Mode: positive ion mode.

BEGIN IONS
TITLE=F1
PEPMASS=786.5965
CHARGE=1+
786.5922 68 C44H85NO8P+ precursor
660.7128 85
605.5557 71
595.1204 68
573.1896 65
518.3184 78
514.9794 65
514.5329 89 C36H68N+
508.3025 88 C24H47NO8P+
505.3177 75
492.7778 69
481.2324 75
478.8849 92
445.3383 115
431.0787 77
429.9651 85
391.2436 75
363.8904 68
362.9241 83
355.2064 100 C26H27O+
354.2891 91
339.2871 69 C21H39O3+
311.1186 77
273.0561 74
243.1368 86
239.1641 72 C14H23O3+
229.1273 68
223.1342 65
185.0730 69
184.1072 100
184.0723 999 C5H15NO4P+
177.8341 91
169.0469 71
155.0645 82
136.0802 95
116.9769 66
END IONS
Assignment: PC 36:2, C44H84NO8P, [M+H]+; phosphatidylcholine by its class-specific fragments. Retention time: 344 s.

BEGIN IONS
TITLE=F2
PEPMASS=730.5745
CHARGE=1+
591.5677 55 C39H75O3+ (loss of C2H6NO4P)
589.5556 64 C39H73O3+ (loss of C2H8NO4P)
341.2907 55
339.2853 250
337.2695 101
307.3011 55 C21H39O+
301.1400 42 C11H26O7P+
185.0748 54
184.0725 999 C5H15NO4P+
END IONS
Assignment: Ion formula C41H81NO7P+; adduct and structure open. Class: Glycerophospholipids. Confidence 1.00. Retention time: 570 s.

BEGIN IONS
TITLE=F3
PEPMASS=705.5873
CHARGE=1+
566.5421 61
564.5454 60
563.5303 45
562.5794 42
557.2127 41
503.3048 42
482.3583 46 C24H53NO6P+
436.2201 48
406.7882 42
392.2998 41
376.9936 51
353.1939 46
349.1820 44
340.2996 48 C24H38N+
339.2869 112 C21H39O3+
333.1023 45
314.2752 46
293.2901 58
267.0655 41
246.7956 47
185.0766 116
184.0730 999 C5H15NO4P+
183.9752 41
177.1140 41
164.9219 45
141.1326 54
135.0088 55
133.0821 50
124.9977 43 C4HN2O3+
END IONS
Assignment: SM 34:0;O2, C39H81N2O6P, [M+H]+; sphingomyelin by its class-specific fragments. Retention time: 414 s.

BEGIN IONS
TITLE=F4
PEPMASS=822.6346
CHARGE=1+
809.5922 59
777.5700 49
762.5219 46
761.5372 58
754.5235 46
657.2944 47
653.1933 55
621.1535 53
533.3788 47
526.2093 51
495.5753 52
485.4368 60 C33H57O2+
480.8970 47
467.0664 58
430.1839 46
406.7161 53
387.2907 46 C25H39O3+
365.2342 45
363.1857 67
361.2865 52
337.0904 56
314.1006 59
308.9104 55
302.2597 54
284.3284 52
278.8846 49
264.2673 70 C18H34N+
252.2717 63
237.1550 51
186.0869 63
185.0702 109
184.1040 65
184.0725 999 C5H15NO4P+
164.1468 67
142.9449 52
131.0109 77 CH8O5P+
END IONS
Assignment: [M+H]+ of PC O-40:5, C48H88NO7P (rule-based lipid annotation). Retention time: 425 s.

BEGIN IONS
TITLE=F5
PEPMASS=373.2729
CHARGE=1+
356.2644 351
355.2610 999 C24H35O2+ (loss of H2O)
337.2509 286 C24H33O+ (loss of 2 H2O)
273.1843 165 C18H25O2+ (loss of C6H12O)
268.2525 158
259.1682 178 C17H23O2+ (loss of C7H14O)
255.1752 171 C18H23O+ (loss of C6H14O2)
254.2011 706 C19H26+•
247.1751 309
239.1794 621 C18H23+ (loss of C6H14O3)
227.1779 342 C17H23+ (loss of C7H14O3)
227.1408 233
225.1630 253 C17H21+ (loss of C7H16O3)
223.1533 205
217.1212 246 C14H17O2+ (loss of C10H20O)
215.1801 278 C16H23+ (loss of C8H14O3)
213.1677 205
201.1600 185
200.1513 188
199.1485 362 C15H19+ (loss of C9H18O3)
188.1452 181
187.1469 422 C14H19+ (loss of C10H18O3)
185.1312 271 C14H17+ (loss of C10H20O3)
171.1155 228
163.1094 160
161.1319 266 C12H17+
159.1168 341 C12H15+
156.0861 181
147.1158 238 C11H15+
145.1006 326 C11H13+
143.0882 216
133.0995 264
131.0854 470 C10H11+
121.1019 190 C9H13+
109.1048 299
107.0856 258 C8H11+
END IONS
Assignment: Ion formula C24H37O3+; adduct and structure open. Class: Steroids and steroid derivatives. Confidence 1.00. Retention time: 304 s.

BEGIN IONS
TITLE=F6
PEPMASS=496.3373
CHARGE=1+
494.5697 155
460.2475 105
437.1958 129
387.7011 99
383.2871 101
377.2479 105
377.1398 107
356.8903 115
350.7844 99
336.9550 123
323.2214 111
316.9092 121
311.2573 212 C19H35O3+ (loss of C5H16NO4P)
303.2727 101
279.2229 97
273.2072 123 C15H29O4+
266.1921 97
258.1077 115
257.2462 105 C16H33O2+
249.0990 119
245.0653 101
240.0379 97
239.1487 97
185.1334 105 C14H17+
185.0776 113
184.0729 999 C5H15NO4P+
173.0398 117
164.9166 105
155.0112 105 C3H8O5P+
151.1415 101
142.9447 147
136.0779 139
125.0009 222
106.0525 147
104.1075 226 C5H14NO+
98.9853 121
END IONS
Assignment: LPC 16:0, C24H50NO7P, [M+H]+; lysophosphatidylcholine by its class-specific fragments. Retention time: 343 s.

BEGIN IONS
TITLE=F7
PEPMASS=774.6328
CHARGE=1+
737.4275 96
725.3322 81
716.8239 118
679.8986 114
622.3331 123
614.9811 81
558.6589 101
553.9565 88
548.7988 107
542.9934 81
515.1196 100
512.9834 107
486.9532 81
443.6916 109
437.1880 146
428.9932 83
406.1911 100
377.0746 90
347.1532 123
340.0200 85
335.2717 76
323.1682 98
316.0998 76
294.1759 85
283.0996 81
256.1127 103
214.1264 118
185.0768 201
184.0731 999 C5H15NO4P+
180.0385 81
178.0225 88
170.0512 92
148.0323 76
134.0981 100
128.1149 112
125.0019 100
END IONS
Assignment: ether phosphatidylcholine; PC O-36:1; C44H88NO7P; [M+H]+. Retention time: 295 s.

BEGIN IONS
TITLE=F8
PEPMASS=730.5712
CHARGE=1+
339.2888 142 C21H39O3+
338.2737 119
337.2720 191 C21H37O3+
184.0731 999 C5H15NO4P+
END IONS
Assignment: Ion formula C41H81NO7P+; adduct and structure open. Class: Glycerophospholipids. Confidence 1.00. Retention time: 475 s.

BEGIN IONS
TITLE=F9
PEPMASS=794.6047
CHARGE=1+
794.5956 109 C46H85NO7P+ precursor
791.5826 62
697.5402 50
665.1295 54
613.5519 61 C41H73O3+ (loss of C5H12NO4P)
607.5562 107
606.6292 89
606.5568 328
605.5560 175 C42H71NO+•
603.0117 52
592.2917 50
558.8840 50
527.1531 62
517.1604 49
508.3787 56 C26H55NO6P+
438.2939 59
431.8218 56
422.2715 53
354.3031 56
353.2796 49 C18H42O4P+
352.2739 81
339.2870 55 C21H39O3+
332.9969 49
330.2061 52 C20H28NO3+
295.1174 63
294.2404 49 C18H32NO2+
292.1064 62
268.2685 53
249.1054 67
245.0654 56
185.0735 59
184.0731 999 C5H15NO4P+
177.1059 50
155.0100 56 C3H8O5P+
124.9988 59 C2H6O4P+
104.1099 59
END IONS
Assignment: Level 3: PC O-38:5 | C46H84NO7P | [M+H]+. Retention time: 395 s.

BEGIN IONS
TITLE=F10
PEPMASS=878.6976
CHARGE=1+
878.6956 80 C52H97NO7P+ precursor
876.8014 59
875.6638 53
874.6783 53
859.5574 49
818.6155 50
810.5878 55
808.6082 51
808.5671 62
768.6212 54 C45H87NO6P+ (loss of C7H10O)
766.6000 56
765.3127 52
756.5231 61
752.5645 65
695.6048 62
690.6430 50
689.6620 54 C49H85O+ (loss of C3H12NO6P)
606.5366 49
605.5577 49
603.5296 63
589.1422 59
579.5274 53
495.5620 107
473.3032 54
427.2493 53
406.2953 49 C24H40NO4+
367.8029 51
242.8891 55
186.0679 67
185.0752 182
184.0720 999 C5H15NO4P+
183.0435 63 C12H7O2+
138.0584 66
125.0006 107 C2H6O4P+
98.9795 62
80.9108 64
END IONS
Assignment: Lipid: PC O-44:5 (C52H96NO7P, [M+H]+). Sum composition; the individual chains are not resolved. Retention time: 477 s.

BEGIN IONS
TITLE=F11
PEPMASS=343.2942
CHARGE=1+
241.2361 160
240.2309 999 C15H30NO+ (loss of C4H9NO2)
183.1736 261 C12H23O+ (loss of C7H16N2O2)
109.1006 44 C8H13+
95.0860 52 C7H11+
END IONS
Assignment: Ion formula C19H39N2O3+; adduct and structure open. Class: Carboxylic acids and derivatives. Confidence 1.00. Retention time: 307 s.

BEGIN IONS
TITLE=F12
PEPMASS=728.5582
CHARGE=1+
671.5008 78 C38H72O7P+ (loss of C3H7N)
668.4940 100
589.6157 81
589.5558 192 C39H73O3+ (loss of C2H6NO4P)
587.5327 160
524.5134 77
412.2904 106
393.2927 110
390.2765 123
365.3058 193 C23H41O3+
340.2897 134
339.2880 395 C21H39O3+
338.2748 335
337.2711 999 C21H37O3+
307.2950 159
306.2774 112 C20H36NO+
305.2805 236
294.3110 83
289.2866 123
285.2227 86 C20H29O+
281.9130 91
279.2559 85
247.2388 128
211.2503 106
194.1079 78
185.0761 77
184.0732 713 C5H15NO4P+
163.1444 147
161.1349 81
141.1583 90
114.1434 89
109.1036 86
107.0865 80 C8H11+
105.0725 91
97.1017 94 C7H13+
93.0416 98
END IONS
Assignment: Ion formula C41H79NO7P+; adduct and structure open. Class: Glycerophospholipids. Confidence 0.99. Retention time: 473 s.

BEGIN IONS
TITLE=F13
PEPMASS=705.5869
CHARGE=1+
705.5910 65 C39H82N2O6P+ precursor
703.5718 41
680.5298 40
564.5441 52
563.5368 109 C37H71O3+ (loss of C2H11N2O3P)
340.2896 52
339.2852 117
185.0778 90
184.0722 999 C5H15NO4P+
172.1753 45
155.0173 46
END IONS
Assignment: Fragments are those of a sphingomyelin. Mass fits SM 34:0;O2, C39H81N2O6P, as [M+H]+. Retention time: 445 s.

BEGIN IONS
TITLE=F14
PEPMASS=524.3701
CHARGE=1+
524.3718 122 C26H55NO7P+ precursor
522.5574 70
506.3490 87
479.4421 62
468.3774 57
354.3011 68 C21H40NO3+ (loss of C5H15O4P)
342.2974 73
341.3048 117 C21H41O3+ (loss of C5H14NO4P)
328.8820 60
315.0262 57
308.3027 55
301.1328 58
298.0444 64
297.0672 57
267.0849 54
261.0993 58
258.1143 48
256.3000 50 C17H38N+
249.1840 51 C16H25O2+
249.1369 54
247.1767 48
211.1640 69
185.0761 83
184.0728 999 C5H15NO4P+
184.0048 60
173.0251 62
153.0390 49
134.9996 56
125.0001 124 C2H6O4P+
105.1093 54
104.8768 58
104.1239 71
104.1078 315 C5H14NO+
103.9445 49
98.9854 101
97.1038 55
END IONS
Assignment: lysophosphatidylcholine; LPC 18:0; C26H54NO7P; [M+H]+. Retention time: 402 s.

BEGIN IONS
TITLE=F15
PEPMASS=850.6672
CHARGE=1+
850.6575 75 C50H93NO7P+ precursor
846.6216 47
836.6625 57
831.6219 48
794.6182 40
760.5903 42
734.5096 40
662.6149 62
658.0229 57
605.5330 47
600.5102 52 C35H71NO4P+
513.2757 51
498.2690 63
457.2844 43 C28H42O3P+
418.2780 49
374.8966 55
373.2742 61 C24H37O3+
319.2704 47
312.2837 43
305.9859 64
285.1935 79
235.1937 65
217.0624 63 C9H14O4P+
206.0736 40
205.0932 51
204.0867 58
187.0696 51
186.0750 86
185.1065 43
185.0773 154
184.0720 999 C5H15NO4P+
168.0688 74
133.0882 71
125.0021 47
122.8843 65
111.0683 64
END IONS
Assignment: ether phosphatidylcholine; PC O-42:5; C50H92NO7P; [M+H]+. Retention time: 443 s.

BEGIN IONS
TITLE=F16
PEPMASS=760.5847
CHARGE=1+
758.8289 69
758.7139 54
756.5964 64
756.5472 54
727.4934 57
663.5696 69 C38H80O6P+ (loss of C4H3NO2)
619.6011 58 C41H79O3+ (loss of CH4NO5P)
575.4932 58
552.5093 52
551.5005 78 C35H67O4+
522.5966 93 C36H76N+
510.5574 145 C34H72NO+
482.5323 72
481.5359 68 C33H69O+
480.5455 118
467.5269 72
466.5273 54
452.4821 65 C30H62NO+
445.2905 52 C20H46O8P+
421.3188 52
375.1994 65
366.3046 77
363.3583 74
339.2858 101
317.9919 68
314.2668 61 C18H36NO3+
311.3068 62
307.1646 52 C14H28O5P+
290.8633 68
264.2618 62
256.2548 61
191.0456 52 C7H12O4P+
186.2271 52
185.0989 66
184.0715 999
135.0013 65
END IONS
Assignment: Level 3: PC 34:1 | C42H82NO8P | [M+H]+. Retention time: 705 s.

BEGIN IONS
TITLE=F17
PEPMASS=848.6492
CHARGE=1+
848.6609 94 C50H91NO7P+ precursor
846.6376 63
789.6135 47 C48H86O6P+ (loss of C2H5NO)
788.6194 47
786.5476 54
783.5455 65
510.5595 41 C34H72NO+
494.5657 43 C34H72N+
482.5295 145 C32H68NO+
439.4979 56
438.5079 47
369.3948 68
368.3857 71
257.1568 48
185.0747 133
184.1097 69 C6H19NO3P+
184.0728 999 C5H15NO4P+
164.0090 40
122.9878 44
END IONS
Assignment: ether phosphatidylcholine; PC O-42:6; C50H90NO7P; [M+H]+. Retention time: 591 s.

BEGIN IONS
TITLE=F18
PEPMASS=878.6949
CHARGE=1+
878.6960 97 C52H97NO7P+ precursor
860.7832 87
821.6740 78 C50H94O6P+ (loss of C2H3NO)
817.6334 66
817.5879 68
808.5841 96
783.5743 78
782.5728 73
766.5684 74
743.6006 81
742.5548 76
735.5298 71 C43H76O7P+ (loss of C9H21N)
697.4785 66
605.5699 109
603.5209 87
599.4892 64
562.2316 89
516.2083 92
513.1869 66
504.3498 91
495.5629 68
487.0988 63
481.2946 114
425.4031 64
406.7689 104
397.3190 94
397.1605 71
339.3062 101 C25H39+
338.2415 68
335.2541 107
321.2419 104 C20H33O3+
285.2211 79 C20H29O+
255.0898 71
185.0826 68
184.0731 999 C5H15NO4P+
184.0321 89
END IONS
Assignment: [M+H]+ of PC O-44:5, C52H96NO7P (rule-based lipid annotation). Retention time: 440 s.

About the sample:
Study organism: Pseudomonas aeruginosa group
Instrument: maXis
Material: sputum (uncultured)
Dataset: WinCF pH Experiments
Tags: cystic fibrosis
